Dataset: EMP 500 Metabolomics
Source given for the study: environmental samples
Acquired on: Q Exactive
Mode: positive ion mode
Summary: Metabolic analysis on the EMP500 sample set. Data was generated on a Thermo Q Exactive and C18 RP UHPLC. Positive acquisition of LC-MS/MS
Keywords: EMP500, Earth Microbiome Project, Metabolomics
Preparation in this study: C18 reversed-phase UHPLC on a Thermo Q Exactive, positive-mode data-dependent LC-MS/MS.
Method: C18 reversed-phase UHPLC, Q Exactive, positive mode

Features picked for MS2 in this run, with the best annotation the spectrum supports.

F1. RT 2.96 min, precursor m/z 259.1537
245.1385:999[C12H21O5+] 121.1013:582[C9H13+] 163.1120:335[C11H15O+] 139.1119:321[C9H15O+] 227.1281:314[C12H19O4+] 135.1170:199[C10H15+] 145.1013:148[C11H13+] 181.1226:134[C11H17O2+] 81.0701:122[C6H9+] 93.0700:112[C7H9+] 111.1170:104[C8H15+] 185.1176:103[C10H17O3+] 95.0856:93[C7H11+] 191.1070:92[C12H15O2+]
Ion C13H23O5+, likely [M+H]+ of C13H22O5; structure open. Confidence 0.96.

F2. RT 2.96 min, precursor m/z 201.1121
59.0496:999[C3H7O+] 95.0856:795[C7H11+] 101.0598:764[C5H9O2+] 55.0548:438[C4H7+] 81.0701:337[C6H9+] 83.0493:332[C5H7O+] 77.0058:317 69.0339:315[C4H5O+] 151.1485:243 69.0702:243[C5H9+] 109.1013:213[C8H13+] 83.0858:161[C6H11+] 91.0213:157 67.0546:106[C5H7+]
The ion is C10H17O4+. Confidence 1.00.

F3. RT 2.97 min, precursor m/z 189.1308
189.1308:999[precursor] 83.0857:320[C6H11+] 77.0058:249[C2H5OS+] 69.0702:191[C5H9+] 105.0370:172[C4H9OS+] 97.1013:131[C7H13+] 91.0213:116[C3H7OS+] 62.9903:112[CH3OS+] 55.0547:111[C4H7+] 57.0704:101[C4H9+] 71.0859:75[C5H11+] 81.0702:42[C6H9+] 95.0857:38[C7H11+] 87.0264:36[C4H7S+]
Ion C10H21OS+, likely [M+H]+ of C10H20OS; structure open. Confidence 0.91.

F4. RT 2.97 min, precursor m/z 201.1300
201.1309:999[precursor] 95.0856:250[C7H11+] 81.0701:100[C6H9+] 59.0496:100[C3H7O+] 77.0058:91[C2H5OS+] 101.0598:90 109.1013:73[C8H13+] 151.1482:63[C11H19+] 55.0548:60[C4H7+] 69.0702:58[C5H9+] 91.0213:51[C3H7OS+] 83.0494:47[C5H7O+] 83.0858:47[C6H11+] 69.0339:36[C4H5O+]
The ion is C11H21OS+. Confidence 0.99.

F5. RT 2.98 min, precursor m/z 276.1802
245.1384:999[C12H21O5+] 121.1014:225[C9H13+] 227.1281:188[C12H19O4+] 139.1119:147[C9H15O+] 163.1119:144[C11H15O+] 225.0440:107 259.1536:95[C13H23O5+] 135.1169:90[C10H15+] 145.1015:66[C11H13+] 81.0701:65[C6H9+] 119.0855:65[C9H11+] 93.0699:64[C7H9+] 181.1222:63[C11H17O2+] 95.0854:61[C7H11+]
Ion C13H26NO5+, likely [M+NH4]+ of C13H22O5; structure open. Confidence 0.97.

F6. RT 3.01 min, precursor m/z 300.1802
83.0493:999[C5H7O+] 101.0598:510[C5H9O2+] 123.1169:505[C9H15+] 86.0602:328[C4H8NO+] 168.1384:175[C10H18NO+] 55.0547:169[C4H7+] 81.0700:102[C6H9+] 102.0915:96[C5H12NO+] 58.0656:93[C3H8N+] 193.1384:70 95.0856:66[C7H11+] 112.0759:61[C6H10NO+] 86.0965:60[C5H12N+] 216.1231:53[C10H18NO4+]
The ion is C15H26NO5+. Confidence 0.99.

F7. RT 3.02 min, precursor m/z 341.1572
341.1575:999[precursor] 241.1048:530[C10H18NaO5+] 223.0943:295[C10H16NaO4+] 141.0523:80[C5H10NaO3+] 123.0417:27[C5H8NaO2+] 242.1079:26
Ion C15H26NaO7+, likely [M+Na]+ of C15H26O7; structure open. Confidence 0.97.

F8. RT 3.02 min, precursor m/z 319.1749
101.0598:999[C5H9O2+] 83.0493:559[C5H7O+] 55.0548:183[C4H7+] 119.0704:67[C5H11O3+]
Ion C15H27O7+, likely [M+H]+ of C15H26O7; structure open. Confidence 0.96.

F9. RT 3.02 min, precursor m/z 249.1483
137.0598:999[C8H9O2+] 107.0856:149[C8H11+] 81.0701:118[C6H9+] 105.0701:114[C8H9+] 249.1481:114[precursor] 111.0440:85[C6H7O2+] 79.0545:79[C6H7+] 109.0649:73[C7H9O+] 203.1431:68[C14H19O+] 185.1326:64[C14H17+] 125.0601:50[C7H9O2+] 213.1279:49[C15H17O+] 119.0856:48[C9H11+] 95.0856:46[C7H11+]
The ion is C15H21O3+. Confidence 1.00.

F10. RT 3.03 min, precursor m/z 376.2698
81.0701:999[C6H9+] 109.0649:841[C7H9O+] 323.2217:690[C19H31O4+] 95.0856:570[C7H11+] 97.0648:541[C6H9O+] 121.1013:536[C9H13+] 99.0806:493[C6H11O+] 133.1013:485[C10H13+] 107.0856:483[C8H11+] 125.0965:451[C8H13O+] 109.1015:445[C8H13+] 93.0701:436[C7H9+] 67.0546:424[C5H7+] 95.0492:418[C6H7O+]
Ion C19H38NO6+, likely [M+NH4]+ of C19H34O6; structure open. Confidence 0.96.

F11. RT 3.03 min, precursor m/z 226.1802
226.1803:999[precursor] 180.1749:733[C12H22N+] 163.1483:362[C12H19+] 81.0701:299[C6H9+] 83.0857:296[C6H11+] 95.0856:277[C7H11+] 107.0856:213[C8H11+] 121.1013:191[C9H13+] 97.1013:176[C7H13+] 69.0703:135[C5H9+] 93.0700:134[C7H9+] 67.0546:120[C5H7+] 181.1589:118[C12H21O+] 149.1327:112
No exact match. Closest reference: FA 13:1;O2 ([M+H-H2O]+ 227.1642), shifted by -0.9840 (+HN -O). That gives C13H24NO2+. Suggests O replaced by NH (such as acid to amide). Treat the relationship as a lead only.

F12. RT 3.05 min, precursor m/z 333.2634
279.2317:999[C18H31O2+] 95.0856:754[C7H11+] 81.0701:714[C6H9+] 109.1013:488[C8H13+] 67.0546:368[C5H7+] 261.2212:342[C18H29O+] 123.1169:280[C9H15+] 121.1013:229[C9H13+] 135.1169:208[C10H15+] 69.0702:191[C5H9+] 107.0856:175[C8H11+] 93.0700:156[C7H9+] 147.1170:154[C11H15+] 243.2109:145[C18H27+]
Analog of 13,14-dihydro Prostaglandin F1-alpha (CCCCCC(O)CCC1C(O)CC(O)C1CCCCCCC(=O)O); mass difference -26.0157, -C2H2. Formula C18H36O5, [M+H]+. Most simply C2H2 fewer, position undetermined. The link is tentative.

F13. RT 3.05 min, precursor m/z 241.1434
241.1435:999[precursor] 177.1276:841[C12H17O+] 149.1326:677[C11H17+] 109.1013:326[C8H13+] 93.0700:268[C7H9+] 159.1170:233[C12H15+] 107.0856:228[C8H11+] 135.1169:218[C10H15+] 81.0701:193[C6H9+] 195.1382:192[C12H19O2+] 95.0856:180[C7H11+] 121.1012:157[C9H13+] 67.0546:133[C5H7+] 111.0442:127[C6H7O2+]
Ion C13H21O4+, likely [M+H]+ of C13H20O4; structure open. Confidence 0.81.
Possible structures for C13H20O4 [M+H]+ (probability): 11% 4-heptyl-3,3a,4,6a-tetrahydrofuro[2,3-c]furan-2,6-dione, CCCCCCCC1OC(=O)C2OC(=O)CC12; 89% something else

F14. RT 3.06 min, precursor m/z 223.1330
149.1326:999[C11H17+] 177.1276:778[C12H17O+] 93.0700:711[C7H9+] 109.1013:706[C8H13+] 81.0701:573[C6H9+] 107.0856:547[C8H11+] 159.1170:439[C12H15+] 95.0856:397[C7H11+] 67.0546:379[C5H7+] 79.0544:334[C6H7+] 121.1013:315[C9H13+] 55.0547:271[C4H7+] 69.0702:258[C5H9+] 135.1170:251[C10H15+]
The ion is C13H19O3+. Confidence 1.00.

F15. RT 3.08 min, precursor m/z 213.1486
81.0701:999[C6H9+] 93.0700:578[C7H9+] 67.0546:575[C5H7+] 149.1327:392[C11H17+] 95.0856:390[C7H11+] 107.0856:364[C8H11+] 149.0963:332[C10H13O+] 121.1013:317[C9H13+] 135.1169:277[C10H15+] 83.0857:268[C6H11+] 131.0856:256[C10H11+] 79.0545:247[C6H7+] 69.0702:245[C5H9+] 133.1013:217[C10H13+]
The ion is C12H21O3+. Confidence 1.00.

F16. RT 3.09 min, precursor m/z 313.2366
109.1013:999[C8H13+] 277.2155:845[C18H29O2+] 81.0701:824[C6H9+] 67.0546:778[C5H7+] 95.0856:653[C7H11+] 173.1178:635[C9H17O3+] 93.0700:594[C7H9+] 295.2258:546[C18H31O3+] 121.1014:497[C9H13+] 139.1120:430[C9H15O+] 107.0857:425[C8H11+] 69.0703:402[C5H9+] 123.1169:392[C9H15+] 125.0964:388[C8H13O+]
The ion is C18H33O4+. Confidence 1.00.

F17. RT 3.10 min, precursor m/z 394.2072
69.0339:999[C4H5O+] 155.0704:266[C8H11O3+] 87.0442:246[C4H7O2+] 101.0598:198[C5H9O2+] 119.0704:149[C5H11O3+] 173.0811:118[C8H13O4+] 205.1071:97[C9H17O5+] 83.0493:86[C5H7O+] 59.0496:59[C3H7O+] 259.1169:57[C12H19O6+] 187.0967:44[C9H15O4+] 291.1448:39 95.0854:36 109.1012:32
Ion C17H32NO9+, likely [M+NH4]+ of C17H28O9; structure open. Class: Carboxylic acids and derivatives. Confidence 0.95.
Possible structures for C17H28O9 [M+NH4]+ (probability): 18% COC(=O)CC(C)OC(=O)CC(C)OC(=O)CC(C)OC(=O)CC(C)O (in silico); 82% something else

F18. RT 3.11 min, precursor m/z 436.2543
83.0493:999[C5H7O+] 69.0338:793[C4H5O+] 101.0598:724[C5H9O2+] 169.0861:436[C9H13O3+] 187.0966:387[C9H15O4+] 87.0442:335[C4H7O2+] 155.0704:195[C8H11O3+] 205.1073:193[C9H17O5+] 273.1334:171[C13H21O6+] 173.0814:150[C8H13O4+] 105.0548:141[C4H9O3+] 291.1433:140[C13H23O7+] 436.2528:109[precursor] 183.1018:88[C10H15O3+]
Ion C20H38NO9+, likely [M+NH4]+ of C20H34O9; structure open. Confidence 0.92.

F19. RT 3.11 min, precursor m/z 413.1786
413.1788:999[precursor] 227.0893:253[C9H16NaO5+] 295.1149:224[C13H20NaO6+] 209.0788:193[C9H14NaO4+] 327.1416:176[C14H24NaO7+] 241.1051:117[C10H18NaO5+] 313.1255:115[C13H22NaO7+] 309.1305:67[C14H22NaO6+] 195.0629:64[C8H12NaO4+] 213.0737:60[C8H14NaO5+] 223.0943:44[C10H16NaO4+] 141.0526:30[C5H10NaO3+] 81.0702:23[C6H9+] 296.1191:19
Ion C18H30NaO9+, likely [M+Na]+ of C18H30O9; structure open. Confidence 0.94.

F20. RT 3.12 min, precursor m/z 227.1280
213.1124:999[C11H17O4+] 149.0963:741[C10H13O+] 121.1013:287[C9H13+] 131.0857:271[C10H11+] 93.0700:205[C7H9+] 81.0701:164[C6H9+] 107.0856:129[C8H11+] 167.1069:114[C10H15O2+] 79.0545:85[C6H7+] 95.0856:80[C7H11+] 67.0546:78[C5H7+] 105.0700:67[C8H9+] 69.0703:63[C5H9+] 195.1016:54[C11H15O3+]
Ion C12H19O4+, likely [M+H]+ of C12H18O4; structure open. Confidence 0.97.
